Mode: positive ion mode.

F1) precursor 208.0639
50.016=20%(C4H2+•) 51.023=19%(C4H3+) 53.039=6%(C4H5+) 55.018=6%(C3H3O+) 55.935=8% 56.965=81% 57.070=51%(C4H9+) 73.011=30%(C3H5S+) 73.991=9% 74.976=6% 95.049=11%(C6H7O+) 97.008=21% 107.034=5%(C3H7O4+) 119.016=100%(C4H7O2S+ (C3H7NO2 lost)) 174.985=23% 184.969=25% 191.038=27%(C7H11O4S+ (NH3 lost)) 203.939=13%
Result: Composition C7H14NO4S+; not identified further. Retention time: 1.9 min.
Candidates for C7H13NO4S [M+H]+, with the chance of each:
  Isobuteine, CC(CSCC(N)C(=O)O)C(=O)O, p=21%
  not listed, p=79%

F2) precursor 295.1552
56.965=11% 70.065=31%(C4H8N+) 75.989=6% 126.047=6%(C10H6+•) 129.938=6% 209.070=29%(C13H9N2O+ (C4H10N2 lost)) 216.985=6% 252.112=16%(C15H14N3O+ (C2H5N lost)) 295.156=100%(C17H19N4O+ precursor)
Result: Best ion formula, uncertain: C17H19N4O+. Retention time: 2.4 min.

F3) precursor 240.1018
51.023=15%(C4H3+) 55.055=5%(C4H7+) 56.965=9% 57.070=9% 63.023=4%(C5H3+) 67.054=7%(C5H7+) 71.086=4% 88.030=3%(C7H4+•) 212.107=5%(C14H14NO+ (CO lost)) 240.101=100%(C15H14NO2+ precursor)
Result: Composition C15H14NO2+; not identified further. Retention time: 3.4 min.

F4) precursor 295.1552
51.023=10%(C4H3+) 53.039=6%(C4H5+) 56.965=5% 63.023=8%(C5H3+) 70.065=22%(C4H8N+) 75.023=8% 95.049=8%(C6H7O+) 125.039=3% 126.046=10%(C10H6+•) 137.038=5% 164.050=5% 179.061=3%(C12H7N2+) 209.071=41%(C13H9N2O+ (C4H10N2 lost)) 226.097=6%(C13H12N3O+ (C4H7N lost)) 235.086=6%(C15H11N2O+ (C2H8N2 lost)) 252.113=30%(C15H14N3O+ (C2H5N lost)) 253.115=5% 295.155=100%(C17H19N4O+ precursor)
Result: C17H19N4O+; most likely C17H18N4O as [M+H]+. No structure assigned. Likely class: Benzodiazepines. Retention time: 4.0 min.
Candidates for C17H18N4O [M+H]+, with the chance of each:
  6-piperazin-1-yl-11H-benzo[b][1,4]benzodiazepin-3-ol, Oc1ccc2c(c1)N=C(N1CCNCC1)c1ccccc1N2, p=15%
  O=C1CC=CC2=C1C(N1CCNCC1)=Nc1ccccc1N2, p=7%
  6-piperazin-1-yl-11H-benzo[b][1,4]benzodiazepin-2-ol, Oc1ccc2c(c1)Nc1ccccc1C(N1CCNCC1)=N2 (in silico), p=3%
  not listed, p=75%

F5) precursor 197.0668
51.023=8%(C4H3+) 53.003=12%(C3HO+) 55.018=12%(C3H3O+) 55.055=100%(C4H7+) 56.050=6%(C3H6N+) 57.070=9%(C4H9+) 65.039=4%(C5H5+) 67.054=58%(C5H7+) 69.070=38%(C5H9+) 70.065=6%(C4H8N+) 78.976=5% 79.054=20% 80.113=5% 81.070=50% 83.086=8% 84.044=29%(C4H6NO+) 93.070=10% 95.086=42%
Result: Best ion formula, uncertain: C7H9N4O3+. Retention time: 4.1 min.

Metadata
Species: Homo sapiens
Mass spectrometer: Q Exactive
Run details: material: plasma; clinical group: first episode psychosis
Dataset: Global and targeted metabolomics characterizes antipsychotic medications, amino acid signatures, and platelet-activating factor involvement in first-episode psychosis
